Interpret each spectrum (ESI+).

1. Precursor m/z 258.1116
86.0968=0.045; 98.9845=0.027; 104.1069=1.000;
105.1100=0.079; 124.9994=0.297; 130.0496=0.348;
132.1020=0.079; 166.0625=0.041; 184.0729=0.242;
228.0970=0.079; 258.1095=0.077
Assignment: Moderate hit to Glycero-3-phosphocholine, C(O)C(O)COP(=O)([O-])OCC[N+](C)(C)C; C8H20NO6P as [M+H]+. The formula is firmer than the structure. Compound class: Glycerophospholipids. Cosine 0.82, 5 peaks. tR 158 s.

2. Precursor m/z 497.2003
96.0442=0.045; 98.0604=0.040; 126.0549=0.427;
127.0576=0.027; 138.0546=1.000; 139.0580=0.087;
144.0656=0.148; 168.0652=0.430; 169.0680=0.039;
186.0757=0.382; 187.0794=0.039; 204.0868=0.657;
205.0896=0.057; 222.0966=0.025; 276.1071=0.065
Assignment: [M+H]+ of (NAG)(NAM)-None (C19H32N2O13); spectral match. CC(=O)NC1C(OC2C(CO)OC(O)C(NC(C)=O)C2OC(C)C(=O)O)OC(CO)C(O)C1O. Belongs to Organooxygen compounds. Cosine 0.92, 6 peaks. tR 197 s.

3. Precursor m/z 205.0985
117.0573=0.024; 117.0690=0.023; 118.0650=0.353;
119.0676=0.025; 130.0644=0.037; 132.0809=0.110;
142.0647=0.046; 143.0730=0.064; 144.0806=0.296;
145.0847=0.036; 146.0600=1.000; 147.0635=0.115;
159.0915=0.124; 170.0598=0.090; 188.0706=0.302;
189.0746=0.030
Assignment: [M+H]+, C11H12N2O2, NC(Cc1c[nH]c2ccccc12)C(=O)O, Tryptophan [level 2]. Compound class: Organoheterocyclic compounds / Indoles and derivatives. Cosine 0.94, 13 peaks. tR 321 s.

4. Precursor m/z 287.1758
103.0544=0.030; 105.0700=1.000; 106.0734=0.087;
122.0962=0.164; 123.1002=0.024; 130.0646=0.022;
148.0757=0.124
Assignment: Composition C17H23N2O2+; not identified further. Confidence 0.99. tR 359 s.

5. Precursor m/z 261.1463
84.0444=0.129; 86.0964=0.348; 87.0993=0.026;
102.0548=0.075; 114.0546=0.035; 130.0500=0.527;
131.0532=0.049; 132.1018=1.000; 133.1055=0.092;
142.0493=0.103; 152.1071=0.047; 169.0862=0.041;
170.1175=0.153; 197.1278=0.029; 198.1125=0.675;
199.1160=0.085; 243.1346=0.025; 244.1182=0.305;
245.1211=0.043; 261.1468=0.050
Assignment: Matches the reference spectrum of gamma-Glutamylleucine. Formula C11H20N2O5, ion [M+H]+, structure CC(C)CC(NC(=O)CCC(N)C(=O)O)C(=O)O. Regioisomers cannot be ruled out by MS2. Belongs to Organic acids and derivatives > Carboxylic acids and derivatives. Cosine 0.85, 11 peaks. tR 394 s.

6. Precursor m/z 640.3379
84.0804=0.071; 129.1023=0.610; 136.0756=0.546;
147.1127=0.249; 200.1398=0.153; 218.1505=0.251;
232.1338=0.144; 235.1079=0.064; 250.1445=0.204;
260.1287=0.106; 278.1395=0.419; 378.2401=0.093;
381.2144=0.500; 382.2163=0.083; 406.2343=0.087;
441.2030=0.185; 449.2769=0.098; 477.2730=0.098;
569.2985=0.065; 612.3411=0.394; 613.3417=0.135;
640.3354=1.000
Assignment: Likely formula C33H45N5O8 ([M+H]+, ion C33H46N5O8+). Likely class: Peptidomimetics. Confidence 1.00. tR 654 s.
Structure candidates for C33H45N5O8 [M+H]+, most likely first: 0.23 CC(C)CC1OC(=O)C(CCCCN)NC(=O)C(C)NC(=O)C(Cc2ccc(O)cc2)NC(=O)C(Cc2ccc(O)cc2)NC1=O (in silico) | 0.77 other

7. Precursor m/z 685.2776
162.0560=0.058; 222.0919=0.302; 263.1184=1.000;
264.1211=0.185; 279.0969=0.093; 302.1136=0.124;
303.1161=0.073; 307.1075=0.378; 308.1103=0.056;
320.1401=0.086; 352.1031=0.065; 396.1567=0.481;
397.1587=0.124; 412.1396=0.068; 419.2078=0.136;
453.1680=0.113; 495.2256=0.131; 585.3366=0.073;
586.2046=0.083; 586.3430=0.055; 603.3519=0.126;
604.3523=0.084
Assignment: Level 4: C36H39F3N2O8 | [M+H]+. tR 735 s.

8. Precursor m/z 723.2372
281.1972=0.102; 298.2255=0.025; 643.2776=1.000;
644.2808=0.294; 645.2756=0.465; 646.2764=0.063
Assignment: Unassigned. tR 816 s.

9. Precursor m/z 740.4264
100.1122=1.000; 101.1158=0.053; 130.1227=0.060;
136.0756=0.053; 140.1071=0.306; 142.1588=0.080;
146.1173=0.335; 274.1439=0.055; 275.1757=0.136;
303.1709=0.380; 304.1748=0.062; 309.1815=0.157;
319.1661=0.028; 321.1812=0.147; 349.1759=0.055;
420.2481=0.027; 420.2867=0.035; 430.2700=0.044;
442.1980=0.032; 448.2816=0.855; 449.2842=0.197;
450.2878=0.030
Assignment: Likely formula C39H57N5O9 ([M+H]+, ion C39H58N5O9+). Likely class: Peptidomimetics. Confidence 0.90. tR 822 s.
Structure candidates for C39H57N5O9 [M+H]+, most likely first: 0.10 CCCCCC(N)C(O)C(=O)NC(Cc1ccc(O)cc1)C(=O)N(C)C(CC(C)C)C(=O)N1CCCC1C(=O)NC(Cc1ccc(O)cc1)C(=O)OC (in silico) | 0.90 other

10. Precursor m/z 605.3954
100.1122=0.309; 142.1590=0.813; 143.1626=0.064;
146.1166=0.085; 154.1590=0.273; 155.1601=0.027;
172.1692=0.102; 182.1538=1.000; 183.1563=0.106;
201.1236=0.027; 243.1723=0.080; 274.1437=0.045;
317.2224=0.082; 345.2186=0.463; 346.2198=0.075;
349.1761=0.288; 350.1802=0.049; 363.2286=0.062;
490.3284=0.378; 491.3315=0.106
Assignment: Likely formula C32H52N4O7 ([M+H]+, ion C32H53N4O7+). Likely class: Peptidomimetics. Confidence 1.00. tR 874 s.
Structure candidates for C32H52N4O7 [M+H]+, most likely first: 0.48 Microginin KR604, CCCCCCCC(NC)C(O)C(=O)NC(Cc1ccc(O)cc1)C(=O)N(C)C(CC(C)C)C(=O)N1CCCC1C(=O)O | 0.52 other

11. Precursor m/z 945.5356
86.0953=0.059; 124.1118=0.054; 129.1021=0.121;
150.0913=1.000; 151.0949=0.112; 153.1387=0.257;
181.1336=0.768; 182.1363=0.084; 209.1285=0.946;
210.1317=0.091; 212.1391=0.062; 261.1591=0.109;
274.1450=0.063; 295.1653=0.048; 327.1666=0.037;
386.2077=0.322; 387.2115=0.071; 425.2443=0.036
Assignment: Composition C46H73N8O13+; not identified further. Likely class: Peptidomimetics. Confidence 0.92. tR 915 s.

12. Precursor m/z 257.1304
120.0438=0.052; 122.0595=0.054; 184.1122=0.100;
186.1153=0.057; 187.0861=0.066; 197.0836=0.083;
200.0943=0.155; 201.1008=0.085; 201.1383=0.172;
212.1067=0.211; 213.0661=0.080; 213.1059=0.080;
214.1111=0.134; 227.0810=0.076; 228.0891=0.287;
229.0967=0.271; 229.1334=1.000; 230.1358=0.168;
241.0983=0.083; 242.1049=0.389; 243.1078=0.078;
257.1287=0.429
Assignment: Composition C15H17N2O2+; not identified further. Confidence 1.00. tR 1032 s.

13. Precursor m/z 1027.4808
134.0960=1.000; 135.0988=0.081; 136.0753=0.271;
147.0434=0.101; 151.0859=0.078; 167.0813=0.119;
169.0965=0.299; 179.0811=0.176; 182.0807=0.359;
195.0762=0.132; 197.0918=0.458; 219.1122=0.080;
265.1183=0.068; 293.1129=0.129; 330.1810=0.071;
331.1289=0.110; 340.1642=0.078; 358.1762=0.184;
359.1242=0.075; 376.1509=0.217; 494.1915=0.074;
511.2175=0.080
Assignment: Not annotated. tR 1048 s.

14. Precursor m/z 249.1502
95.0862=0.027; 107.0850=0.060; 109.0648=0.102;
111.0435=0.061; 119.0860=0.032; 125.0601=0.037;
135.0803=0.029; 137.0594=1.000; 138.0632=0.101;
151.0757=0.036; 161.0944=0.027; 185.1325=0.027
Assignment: Composition C15H21O3+; not identified further. Confidence 1.00. tR 1158 s.

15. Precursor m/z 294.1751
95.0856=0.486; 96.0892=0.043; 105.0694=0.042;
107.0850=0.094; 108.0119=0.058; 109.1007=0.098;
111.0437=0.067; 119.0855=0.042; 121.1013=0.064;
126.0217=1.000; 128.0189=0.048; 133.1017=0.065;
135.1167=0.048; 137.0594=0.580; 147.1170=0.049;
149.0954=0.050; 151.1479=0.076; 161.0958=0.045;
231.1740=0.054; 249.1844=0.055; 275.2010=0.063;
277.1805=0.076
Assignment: Likely formula C13H27NO4S ([M+H]+, ion C13H28NO4S+). Likely class: Fatty Acyls. Confidence 0.97. tR 1193 s.

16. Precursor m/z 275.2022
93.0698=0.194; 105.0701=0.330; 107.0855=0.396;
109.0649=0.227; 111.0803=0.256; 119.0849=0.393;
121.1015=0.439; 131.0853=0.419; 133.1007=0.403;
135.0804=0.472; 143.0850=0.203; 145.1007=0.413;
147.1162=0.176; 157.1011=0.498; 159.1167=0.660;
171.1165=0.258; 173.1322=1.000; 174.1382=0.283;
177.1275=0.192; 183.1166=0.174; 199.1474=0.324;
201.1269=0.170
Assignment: Composition C18H27O2+; not identified further. Confidence 1.00. tR 1208 s.

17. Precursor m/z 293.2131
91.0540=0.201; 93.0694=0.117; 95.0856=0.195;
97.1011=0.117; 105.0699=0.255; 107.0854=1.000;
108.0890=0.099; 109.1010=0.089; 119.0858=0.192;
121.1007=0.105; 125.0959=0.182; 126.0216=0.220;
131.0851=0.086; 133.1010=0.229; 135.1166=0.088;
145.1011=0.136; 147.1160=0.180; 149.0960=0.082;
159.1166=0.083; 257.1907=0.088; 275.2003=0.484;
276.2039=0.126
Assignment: Composition C18H29O3+; not identified further. Confidence 1.00. tR 1243 s.

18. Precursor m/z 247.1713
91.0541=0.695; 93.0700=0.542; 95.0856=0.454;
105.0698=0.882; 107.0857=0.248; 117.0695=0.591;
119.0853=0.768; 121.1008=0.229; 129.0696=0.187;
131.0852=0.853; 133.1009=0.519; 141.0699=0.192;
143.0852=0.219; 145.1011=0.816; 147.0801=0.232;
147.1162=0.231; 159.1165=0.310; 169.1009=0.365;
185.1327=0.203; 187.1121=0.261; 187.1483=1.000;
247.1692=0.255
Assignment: Composition C16H23O2+; not identified further. Confidence 1.00. tR 1249 s.

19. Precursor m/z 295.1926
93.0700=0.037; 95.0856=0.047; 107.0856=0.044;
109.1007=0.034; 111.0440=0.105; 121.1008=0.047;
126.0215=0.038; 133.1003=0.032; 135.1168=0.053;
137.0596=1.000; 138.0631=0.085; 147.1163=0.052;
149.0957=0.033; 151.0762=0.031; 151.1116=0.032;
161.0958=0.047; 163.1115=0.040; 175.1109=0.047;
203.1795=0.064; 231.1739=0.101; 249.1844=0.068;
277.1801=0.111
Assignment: Composition C17H27O4+; not identified further. Confidence 0.99. tR 1287 s.

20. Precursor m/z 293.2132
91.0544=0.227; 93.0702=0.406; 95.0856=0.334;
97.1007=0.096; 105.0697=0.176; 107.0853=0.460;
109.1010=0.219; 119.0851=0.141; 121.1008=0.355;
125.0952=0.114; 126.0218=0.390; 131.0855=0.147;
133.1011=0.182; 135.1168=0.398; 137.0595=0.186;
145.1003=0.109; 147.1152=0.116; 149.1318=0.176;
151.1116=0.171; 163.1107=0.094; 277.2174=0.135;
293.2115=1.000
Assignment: Composition C18H29O3+; not identified further. Likely class: Fatty Acyls. Confidence 1.00. tR 1293 s.

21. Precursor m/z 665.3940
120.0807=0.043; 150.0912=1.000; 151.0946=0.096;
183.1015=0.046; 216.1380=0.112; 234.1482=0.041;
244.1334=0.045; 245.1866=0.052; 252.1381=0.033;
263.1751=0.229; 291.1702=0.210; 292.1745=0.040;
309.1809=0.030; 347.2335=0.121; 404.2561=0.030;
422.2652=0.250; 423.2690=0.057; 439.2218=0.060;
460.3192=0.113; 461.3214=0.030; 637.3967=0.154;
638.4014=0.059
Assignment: Likely formula C37H52N4O7 ([M+H]+, ion C37H53N4O7+). Likely class: Peptidomimetics. Confidence 0.98. tR 1308 s.

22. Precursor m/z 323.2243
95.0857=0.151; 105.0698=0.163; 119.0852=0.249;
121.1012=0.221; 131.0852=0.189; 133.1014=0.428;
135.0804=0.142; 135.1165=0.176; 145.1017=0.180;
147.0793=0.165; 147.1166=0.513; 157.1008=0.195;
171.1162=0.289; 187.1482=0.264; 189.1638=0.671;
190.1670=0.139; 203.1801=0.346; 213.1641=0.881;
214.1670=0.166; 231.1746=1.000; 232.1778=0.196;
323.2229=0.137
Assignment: Composition C19H31O4+; not identified further. Confidence 1.00. tR 1325 s.

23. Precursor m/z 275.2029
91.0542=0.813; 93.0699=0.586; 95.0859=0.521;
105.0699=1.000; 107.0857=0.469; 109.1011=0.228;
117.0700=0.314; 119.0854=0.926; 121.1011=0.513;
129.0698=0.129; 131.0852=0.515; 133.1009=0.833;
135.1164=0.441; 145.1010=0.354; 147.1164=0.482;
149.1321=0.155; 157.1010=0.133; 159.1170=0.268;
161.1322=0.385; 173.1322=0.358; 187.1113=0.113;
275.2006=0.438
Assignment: Composition C18H27O2+; not identified further. Likely class: Fatty Acyls. Confidence 1.00. tR 1333 s.

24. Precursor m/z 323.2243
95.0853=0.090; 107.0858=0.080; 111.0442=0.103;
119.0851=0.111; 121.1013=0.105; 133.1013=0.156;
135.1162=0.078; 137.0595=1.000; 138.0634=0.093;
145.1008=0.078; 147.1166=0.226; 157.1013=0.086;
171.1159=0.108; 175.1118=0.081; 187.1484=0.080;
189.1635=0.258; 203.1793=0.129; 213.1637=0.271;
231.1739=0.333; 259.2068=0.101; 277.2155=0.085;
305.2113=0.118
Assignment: Likely formula C19H30O4 ([M+H]+, ion C19H31O4+). Confidence 0.91. tR 1382 s.

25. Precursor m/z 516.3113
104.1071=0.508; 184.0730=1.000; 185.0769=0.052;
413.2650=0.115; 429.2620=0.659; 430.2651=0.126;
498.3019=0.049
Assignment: Level 3: LPC 18:4 | C26H46NO7P | [M+H]+. tR 1391 s.

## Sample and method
Source given for the study: freshwater phytoplankton environmental sample
Acquired on: impact
Study design: Phytoplankton and cyanopeptide profiles were studied in three hypertrophic fishponds sampled monthly from April to September. Plankton-net biomass extracts were analysed by LC-MS/MS and GNPS molecular networking.
Preparation in this study: Freeze-dried plankton biomass (~20 mg) ground and extracted 3x with 75% MeOH, evaporated, dissolved in DMSO (4 mg/mL). UHPLC C18 Kinetex column, water/acetonitrile with 0.1% formic acid, Bruker Impact HD ESI-QTOF MS/MS.
Material: plankton net biomass from pond surface water
Method: C18 reversed-phase, ESI positive, Bruker Impact HD QTOF
Extract: 75% methanol in water
Setting: eutrophic fishpond
Data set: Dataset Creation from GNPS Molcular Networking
Tags: cyanobacteria, cyanopeptides, eutrophication, harmful bloom
MassIVE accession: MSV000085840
